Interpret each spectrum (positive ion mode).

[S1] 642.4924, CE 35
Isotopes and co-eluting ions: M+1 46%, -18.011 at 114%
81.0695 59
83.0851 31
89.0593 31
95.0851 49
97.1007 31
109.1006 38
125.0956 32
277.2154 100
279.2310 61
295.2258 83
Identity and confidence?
Ion formula probably C36H68NO8+. RT 1.7 min.
Peaks:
81.0695 C6H9+
83.0851 C6H11+
95.0851 C7H11+
97.1007 C7H13+
109.1006 C8H13+
125.0956 C8H13O+
277.2154 C18H29O2+
279.2310 C18H31O2+
295.2258 C18H31O3+

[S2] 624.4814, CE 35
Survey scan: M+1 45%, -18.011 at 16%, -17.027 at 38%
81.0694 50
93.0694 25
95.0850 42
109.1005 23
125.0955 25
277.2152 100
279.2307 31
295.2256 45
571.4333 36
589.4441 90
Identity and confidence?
Ion C36H66NO7+, likely [M+NH4]+ of C36H62O7; structure open. RT 1.7 min.
Peaks:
81.0694 C6H9+
93.0694 C7H9+
95.0850 C7H11+
109.1005 C8H13+
125.0955 C8H13O+
277.2152 C18H29O2+
279.2307 C18H31O2+
295.2256 C18H31O3+
571.4333 C36H59O5+ (loss of 2 H2O + NH3)
589.4441 C36H61O6+ (loss of H2O + NH3)

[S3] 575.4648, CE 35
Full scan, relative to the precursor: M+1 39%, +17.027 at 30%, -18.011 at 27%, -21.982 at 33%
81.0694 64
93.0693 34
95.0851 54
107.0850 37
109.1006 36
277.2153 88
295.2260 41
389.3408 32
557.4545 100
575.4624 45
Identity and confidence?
Ion formula probably C36H63O5+. RT 1.8 min.
Peaks:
81.0694 C6H9+
93.0693 C7H9+
95.0851 C7H11+
107.0850 C8H11+
109.1006 C8H13+
277.2153 C18H29O2+
295.2260 C18H31O3+
389.3408 C26H45O2+ (loss of C10H18O3)
557.4545 C36H61O4+ (loss of H2O)
575.4624 C36H63O5+ precursor

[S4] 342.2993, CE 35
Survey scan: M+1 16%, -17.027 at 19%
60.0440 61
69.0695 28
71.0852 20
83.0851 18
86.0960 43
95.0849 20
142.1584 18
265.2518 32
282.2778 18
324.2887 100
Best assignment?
Ion C20H40NO3+, likely [M+H]+ of C20H39NO3; structure open. RT 1.8 min.
Peaks:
60.0440 C2H6NO+
69.0695 C5H9+
71.0852 C5H11+
83.0851 C6H11+
86.0960 C5H12N+
95.0849 C7H11+
142.1584 C9H20N+
265.2518 C18H33O+ (loss of C2H7NO2)
282.2778 C18H36NO+ (loss of C2H4O2)
324.2887 C20H38NO2+ (loss of H2O)

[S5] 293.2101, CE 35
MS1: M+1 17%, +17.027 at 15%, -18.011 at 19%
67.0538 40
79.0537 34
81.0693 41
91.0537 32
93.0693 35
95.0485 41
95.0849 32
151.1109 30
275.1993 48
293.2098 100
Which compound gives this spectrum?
Ion formula C18H29O3+; adduct and structure open. RT 1.8 min.
Peaks:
67.0538 C5H7+
79.0537 C6H7+
81.0693 C6H9+
91.0537 C7H7+
93.0693 C7H9+
95.0485 C6H7O+ (loss of C12H22O2)
95.0849 C7H11+ (loss of C11H18O3)
151.1109 C10H15O+ (loss of C8H14O2)
275.1993 C18H27O2+ (loss of H2O)
293.2098 C18H29O3+ precursor

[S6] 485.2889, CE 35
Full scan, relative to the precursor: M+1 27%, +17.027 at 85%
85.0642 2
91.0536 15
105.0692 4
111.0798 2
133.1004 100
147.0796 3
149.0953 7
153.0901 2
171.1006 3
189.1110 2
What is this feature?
[M+H]+ of C29H40O6; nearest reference CCCc1ccc(C2OC(C(O)CO)C3OC(c4ccc(CCC)cc4)OC(CCC)C3O2)cc1, or a close isomer. RT 1.8 min.
Peaks:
91.0536 C7H7+
105.0692 C8H9+
111.0798 C7H11O+
133.1004 C10H13+
147.0796 C10H11O+
149.0953 C10H13O+
153.0901 C9H13O2+

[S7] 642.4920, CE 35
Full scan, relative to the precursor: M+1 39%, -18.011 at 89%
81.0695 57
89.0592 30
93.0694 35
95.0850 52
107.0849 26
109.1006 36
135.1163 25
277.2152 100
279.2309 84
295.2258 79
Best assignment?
Ion formula probably C36H68NO8+. RT 1.8 min.
Peaks:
81.0695 C6H9+
93.0694 C7H9+
95.0850 C7H11+
107.0849 C8H11+
109.1006 C8H13+
135.1163 C10H15+
277.2152 C18H29O2+
279.2309 C18H31O2+
295.2258 C18H31O3+

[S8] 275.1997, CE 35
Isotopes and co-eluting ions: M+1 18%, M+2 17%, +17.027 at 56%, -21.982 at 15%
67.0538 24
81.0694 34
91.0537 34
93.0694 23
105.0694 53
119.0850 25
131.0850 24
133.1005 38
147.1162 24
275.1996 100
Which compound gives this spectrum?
Ion formula C18H27O2+; adduct and structure open. RT 1.8 min.
Peaks:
67.0538 C5H7+
81.0694 C6H9+ (loss of C12H18O2)
91.0537 C7H7+ (loss of C11H20O2)
93.0694 C7H9+ (loss of C11H18O2)
105.0694 C8H9+ (loss of C10H18O2)
119.0850 C9H11+ (loss of C9H16O2)
131.0850 C10H11+ (loss of C8H16O2)
133.1005 C10H13+ (loss of C8H14O2)
147.1162 C11H15+ (loss of C7H12O2)
275.1996 C18H27O2+ precursor

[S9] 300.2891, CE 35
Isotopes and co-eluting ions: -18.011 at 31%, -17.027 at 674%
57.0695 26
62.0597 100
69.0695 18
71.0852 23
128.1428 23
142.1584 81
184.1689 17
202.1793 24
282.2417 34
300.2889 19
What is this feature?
[M+H]+ of NAE 16:0, C18H37NO2 (rule-based lipid annotation). Branching and the place of the chain on the backbone are not determined. RT 1.8 min.
Peaks:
57.0695 C4H9+
62.0597 C2H8NO+
69.0695 C5H9+
71.0852 C5H11+
128.1428 C8H18N+ (loss of C10H20O2)
142.1584 C9H20N+ (loss of C9H18O2)
184.1689 C11H22NO+ (loss of C7H16O)
202.1793 C11H24NO2+ (loss of C7H14)
300.2889 C18H38NO2+ precursor

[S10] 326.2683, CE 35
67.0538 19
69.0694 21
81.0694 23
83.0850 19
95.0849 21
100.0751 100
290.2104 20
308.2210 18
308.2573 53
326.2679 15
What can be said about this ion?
Ion formula C19H36NO3+; adduct and structure open. RT 1.8 min.
Peaks:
67.0538 C5H7+
69.0694 C5H9+
81.0694 C6H9+
83.0850 C6H11+
95.0849 C7H11+
100.0751 C5H10NO+
308.2573 C19H34NO2+ (loss of H2O)
326.2679 C19H36NO3+ precursor

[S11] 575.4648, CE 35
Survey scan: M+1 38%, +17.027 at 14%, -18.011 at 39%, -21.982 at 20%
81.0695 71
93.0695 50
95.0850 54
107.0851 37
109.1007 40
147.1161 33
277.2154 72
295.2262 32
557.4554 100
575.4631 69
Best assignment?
Ion formula probably C36H63O5+. RT 1.8 min.
Peaks:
81.0695 C6H9+
93.0695 C7H9+
95.0850 C7H11+
107.0851 C8H11+
109.1007 C8H13+
147.1161 C11H15+
277.2154 C18H29O2+
295.2262 C18H31O3+
557.4554 C36H61O4+ (loss of H2O)
575.4631 C36H63O5+ precursor

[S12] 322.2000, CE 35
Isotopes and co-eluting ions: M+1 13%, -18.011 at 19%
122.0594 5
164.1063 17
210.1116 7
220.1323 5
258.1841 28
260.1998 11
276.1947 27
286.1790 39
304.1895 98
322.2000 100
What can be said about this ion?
Ion C18H28NO4+, likely [M+H]+ of C18H27NO4; structure open. RT 1.8 min.
Peaks:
122.0594 C7H8NO+
164.1063 C10H14NO+ (loss of C8H14O3)
210.1116 C11H16NO3+ (loss of C7H12O)
220.1323 C13H18NO2+ (loss of C5H10O2)
258.1841 C17H24NO+ (loss of CH2O2 + H2O)
260.1998 C17H26NO+ (loss of CH2O3)
276.1947 C17H26NO2+ (loss of CH2O2)
286.1790 C18H24NO2+ (loss of 2 H2O)
304.1895 C18H26NO3+ (loss of H2O)
322.2000 C18H28NO4+ precursor

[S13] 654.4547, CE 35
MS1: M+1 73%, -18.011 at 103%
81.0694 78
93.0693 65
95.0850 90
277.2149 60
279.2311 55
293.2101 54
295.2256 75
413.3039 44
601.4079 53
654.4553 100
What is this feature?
Ion formula probably C36H64NO9+. RT 1.8 min.
Peaks:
81.0694 C6H9+
93.0693 C7H9+
95.0850 C7H11+
277.2149 C18H29O2+
279.2311 C18H31O2+
293.2101 C18H29O3+
295.2256 C18H31O3+
601.4079 C36H57O7+ (loss of 2 H2O + NH3)
654.4553 C36H64NO9+ precursor

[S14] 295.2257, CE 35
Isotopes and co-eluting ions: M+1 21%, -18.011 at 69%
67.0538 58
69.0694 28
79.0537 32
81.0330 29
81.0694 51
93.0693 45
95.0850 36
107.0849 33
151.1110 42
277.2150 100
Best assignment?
Ion formula C18H31O3+; adduct and structure open. RT 1.8 min.
Peaks:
67.0538 C5H7+
69.0694 C5H9+
79.0537 C6H7+
81.0330 C5H5O+
81.0694 C6H9+
93.0693 C7H9+
95.0850 C7H11+
107.0849 C8H11+ (loss of C10H20O3)
151.1110 C10H15O+ (loss of C8H16O2)
277.2150 C18H29O2+ (loss of H2O)

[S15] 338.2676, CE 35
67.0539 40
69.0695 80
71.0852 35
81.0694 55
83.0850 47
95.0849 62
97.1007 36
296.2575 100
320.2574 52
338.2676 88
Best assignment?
Ion formula C20H36NO3+; adduct and structure open. RT 1.8 min.
Peaks:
67.0539 C5H7+
69.0695 C5H9+
71.0852 C5H11+
81.0694 C6H9+
83.0850 C6H11+
95.0849 C7H11+
97.1007 C7H13+
296.2575 C18H34NO2+ (loss of C2H2O)
320.2574 C20H34NO2+ (loss of H2O)
338.2676 C20H36NO3+ precursor

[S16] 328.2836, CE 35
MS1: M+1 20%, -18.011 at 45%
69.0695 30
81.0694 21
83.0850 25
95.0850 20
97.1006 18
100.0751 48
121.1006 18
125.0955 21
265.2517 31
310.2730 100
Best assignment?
Ion formula C19H38NO3+; adduct and structure open. RT 1.8 min.
Peaks:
69.0695 C5H9+
81.0694 C6H9+
83.0850 C6H11+
95.0850 C7H11+
97.1006 C7H13+
100.0751 C5H10NO+
121.1006 C9H13+
125.0955 C8H13O+
265.2517 C18H33O+ (loss of CH5NO2)
310.2730 C19H36NO2+ (loss of H2O)

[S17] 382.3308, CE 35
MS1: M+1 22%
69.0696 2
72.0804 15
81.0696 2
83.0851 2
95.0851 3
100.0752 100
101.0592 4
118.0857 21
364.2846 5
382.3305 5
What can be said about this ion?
Ion formula C23H44NO3+; adduct and structure open. Class: Carboxylic acids and derivatives. RT 1.8 min.
Peaks:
72.0804 C4H10N+
100.0752 C5H10NO+
101.0592 C5H9O2+
118.0857 C5H12NO2+
382.3305 C23H44NO3+ precursor

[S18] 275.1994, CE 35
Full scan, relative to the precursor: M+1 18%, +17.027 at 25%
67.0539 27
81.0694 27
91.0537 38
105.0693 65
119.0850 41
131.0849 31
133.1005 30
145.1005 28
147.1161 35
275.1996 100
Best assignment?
Ion formula C18H27O2+; adduct and structure open. Class: Fatty Acyls. RT 1.8 min.
Peaks:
67.0539 C5H7+
81.0694 C6H9+ (loss of C12H18O2)
91.0537 C7H7+ (loss of C11H20O2)
105.0693 C8H9+ (loss of C10H18O2)
119.0850 C9H11+ (loss of C9H16O2)
131.0849 C10H11+ (loss of C8H16O2)
133.1005 C10H13+ (loss of C8H14O2)
145.1005 C11H13+ (loss of C7H14O2)
147.1161 C11H15+ (loss of C7H12O2)
275.1996 C18H27O2+ precursor

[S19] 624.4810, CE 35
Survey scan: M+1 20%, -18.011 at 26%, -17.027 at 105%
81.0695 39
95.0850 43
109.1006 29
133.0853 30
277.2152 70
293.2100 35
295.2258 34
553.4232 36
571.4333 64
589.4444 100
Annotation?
Ion C36H66NO7+, likely [M+NH4]+ of C36H62O7; structure open. RT 1.8 min.
Peaks:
81.0695 C6H9+
95.0850 C7H11+
109.1006 C8H13+
277.2152 C18H29O2+
293.2100 C18H29O3+
295.2258 C18H31O3+
553.4232 C36H57O4+ (loss of H9NO3)
571.4333 C36H59O5+ (loss of 2 H2O + NH3)
589.4444 C36H61O6+ (loss of H2O + NH3)

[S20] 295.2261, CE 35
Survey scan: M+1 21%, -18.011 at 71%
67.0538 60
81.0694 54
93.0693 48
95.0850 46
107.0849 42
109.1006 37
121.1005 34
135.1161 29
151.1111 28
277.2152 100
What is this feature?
Ion formula C18H31O3+; adduct and structure open. RT 1.9 min.
Peaks:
67.0538 C5H7+
81.0694 C6H9+
93.0693 C7H9+
95.0850 C7H11+
107.0849 C8H11+ (loss of C10H20O3)
109.1006 C8H13+ (loss of C10H18O3)
121.1005 C9H13+ (loss of C9H18O3)
135.1161 C10H15+ (loss of C8H16O3)
151.1111 C10H15O+ (loss of C8H16O2)
277.2152 C18H29O2+ (loss of H2O)

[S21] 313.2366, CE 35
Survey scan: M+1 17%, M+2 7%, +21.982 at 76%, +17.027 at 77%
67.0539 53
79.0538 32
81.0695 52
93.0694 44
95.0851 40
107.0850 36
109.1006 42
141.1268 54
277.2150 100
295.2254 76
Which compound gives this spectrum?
Ion formula C18H33O4+; adduct and structure open. RT 1.9 min.
Peaks:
67.0539 C5H7+
79.0538 C6H7+
81.0695 C6H9+
93.0694 C7H9+
95.0851 C7H11+
107.0850 C8H11+
109.1006 C8H13+
141.1268 C9H17O+ (loss of C9H16O3)
277.2150 C18H29O2+ (loss of 2 H2O)
295.2254 C18H31O3+ (loss of H2O)

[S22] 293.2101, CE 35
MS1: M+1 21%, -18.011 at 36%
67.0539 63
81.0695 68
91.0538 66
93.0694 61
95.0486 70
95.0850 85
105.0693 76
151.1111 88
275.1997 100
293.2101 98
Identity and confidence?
Ion formula C18H29O3+; adduct and structure open. RT 1.9 min.
Peaks:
67.0539 C5H7+
81.0695 C6H9+
91.0538 C7H7+
93.0694 C7H9+
95.0486 C6H7O+ (loss of C12H22O2)
95.0850 C7H11+ (loss of C11H18O3)
105.0693 C8H9+ (loss of C10H20O3)
151.1111 C10H15O+ (loss of C8H14O2)
275.1997 C18H27O2+ (loss of H2O)
293.2101 C18H29O3+ precursor

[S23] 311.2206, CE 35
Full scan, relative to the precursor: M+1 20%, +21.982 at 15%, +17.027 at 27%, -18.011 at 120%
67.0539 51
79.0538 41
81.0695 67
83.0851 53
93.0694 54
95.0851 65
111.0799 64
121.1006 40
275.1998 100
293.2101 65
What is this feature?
Ion formula C18H31O4+; adduct and structure open. RT 1.9 min.
Peaks:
67.0539 C5H7+
79.0538 C6H7+
81.0695 C6H9+
83.0851 C6H11+
93.0694 C7H9+
95.0851 C7H11+
111.0799 C7H11O+
121.1006 C9H13+ (loss of C9H18O4)
275.1998 C18H27O2+ (loss of 2 H2O)
293.2101 C18H29O3+ (loss of H2O)

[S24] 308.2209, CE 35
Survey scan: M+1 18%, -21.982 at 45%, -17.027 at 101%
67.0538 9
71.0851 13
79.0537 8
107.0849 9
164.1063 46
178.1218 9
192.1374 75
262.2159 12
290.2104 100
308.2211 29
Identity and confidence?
Ion formula C18H30NO3+; adduct and structure open. RT 1.9 min.
Peaks:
67.0538 C5H7+
71.0851 C5H11+
79.0537 C6H7+
107.0849 C8H11+
164.1063 C10H14NO+ (loss of C8H16O2)
178.1218 C11H16NO+ (loss of C7H14O2)
192.1374 C12H18NO+ (loss of C6H12O2)
262.2159 C17H28NO+ (loss of CH2O2)
290.2104 C18H28NO2+ (loss of H2O)
308.2211 C18H30NO3+ precursor

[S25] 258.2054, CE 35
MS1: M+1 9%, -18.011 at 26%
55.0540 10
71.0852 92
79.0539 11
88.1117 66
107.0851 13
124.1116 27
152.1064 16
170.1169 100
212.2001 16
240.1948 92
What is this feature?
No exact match. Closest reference: 3-hydroxynonanoyl amylamine, CCCCCCC(O)CC(=O)NCCCCC ([M+H]+ 244.2271), shifted by +13.9793 (+O -H2). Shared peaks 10, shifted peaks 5. That gives C14H27NO3 ([M+H]+). The link is tentative. RT 1.9 min.
Peaks:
55.0540 C4H7+
71.0852 C5H11+ (loss of C9H17NO3)
88.1117 C5H14N+ (loss of C9H14O3)
170.1169 C9H16NO2+ (loss of C5H12O)
240.1948 C14H26NO2+ (loss of H2O)

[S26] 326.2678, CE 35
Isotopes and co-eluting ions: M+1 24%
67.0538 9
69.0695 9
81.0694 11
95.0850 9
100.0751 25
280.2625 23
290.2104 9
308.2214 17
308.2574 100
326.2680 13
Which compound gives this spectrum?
Ion formula C19H36NO3+; adduct and structure open. RT 1.9 min.
Peaks:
67.0538 C5H7+
69.0695 C5H9+
81.0694 C6H9+
95.0850 C7H11+
100.0751 C5H10NO+
280.2625 C18H34NO+ (loss of CH2O2)
308.2574 C19H34NO2+ (loss of H2O)
326.2680 C19H36NO3+ precursor

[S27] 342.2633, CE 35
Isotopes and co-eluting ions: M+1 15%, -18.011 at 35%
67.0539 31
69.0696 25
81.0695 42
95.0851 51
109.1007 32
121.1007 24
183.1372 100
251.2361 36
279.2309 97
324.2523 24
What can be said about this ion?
Ion formula C19H36NO4+; adduct and structure open. RT 1.9 min.
Peaks:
67.0539 C5H7+
69.0696 C5H9+
81.0695 C6H9+
95.0851 C7H11+
109.1007 C8H13+
121.1007 C9H13+
183.1372 C11H19O2+ (loss of C8H17NO2)
251.2361 C17H31O+ (loss of C2H5NO3)
279.2309 C18H31O2+ (loss of CH5NO2)
324.2523 C19H34NO3+ (loss of H2O)

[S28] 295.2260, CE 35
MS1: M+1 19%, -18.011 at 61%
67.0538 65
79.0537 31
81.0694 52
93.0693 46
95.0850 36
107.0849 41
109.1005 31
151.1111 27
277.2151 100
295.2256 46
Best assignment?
Ion formula C18H31O3+; adduct and structure open. Class: Fatty Acyls. RT 1.9 min.
Peaks:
67.0538 C5H7+
79.0537 C6H7+
81.0694 C6H9+
93.0693 C7H9+
95.0850 C7H11+
107.0849 C8H11+ (loss of C10H20O3)
109.1005 C8H13+ (loss of C10H18O3)
151.1111 C10H15O+ (loss of C8H16O2)
277.2151 C18H29O2+ (loss of H2O)
295.2256 C18H31O3+ precursor

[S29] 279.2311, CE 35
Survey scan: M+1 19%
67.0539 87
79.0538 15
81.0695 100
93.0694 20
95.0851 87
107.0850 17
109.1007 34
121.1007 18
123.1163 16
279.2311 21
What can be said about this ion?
Ion formula C18H31O2+; adduct and structure open. Class: Fatty Acyls. RT 1.9 min.
Peaks:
67.0539 C5H7+
79.0538 C6H7+
81.0695 C6H9+ (loss of C12H22O2)
93.0694 C7H9+ (loss of C11H22O2)
95.0851 C7H11+ (loss of C11H20O2)
107.0850 C8H11+ (loss of C10H20O2)
109.1007 C8H13+ (loss of C10H18O2)
121.1007 C9H13+ (loss of C9H18O2)
123.1163 C9H15+ (loss of C9H16O2)
279.2311 C18H31O2+ precursor

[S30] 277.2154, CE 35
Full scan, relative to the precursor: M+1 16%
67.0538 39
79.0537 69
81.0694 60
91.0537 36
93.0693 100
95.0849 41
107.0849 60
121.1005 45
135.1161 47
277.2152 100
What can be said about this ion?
Ion formula C18H29O2+; adduct and structure open. RT 1.9 min.
Peaks:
67.0538 C5H7+
79.0537 C6H7+ (loss of C12H22O2)
81.0694 C6H9+ (loss of C12H20O2)
91.0537 C7H7+ (loss of C11H22O2)
93.0693 C7H9+ (loss of C11H20O2)
95.0849 C7H11+ (loss of C11H18O2)
107.0849 C8H11+ (loss of C10H18O2)
121.1005 C9H13+ (loss of C9H16O2)
135.1161 C10H15+ (loss of C8H14O2)
277.2152 C18H29O2+ precursor

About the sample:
Source: Homo sapiens
MS platform: Obitrap ID-X Tribrid
Run details: method: HILIC, positive ESI, metabolomics; material: tibial bone; clinical group: deceased body donor; time: 872 days post-mortem; decomposition stage: Skeletonised
Study: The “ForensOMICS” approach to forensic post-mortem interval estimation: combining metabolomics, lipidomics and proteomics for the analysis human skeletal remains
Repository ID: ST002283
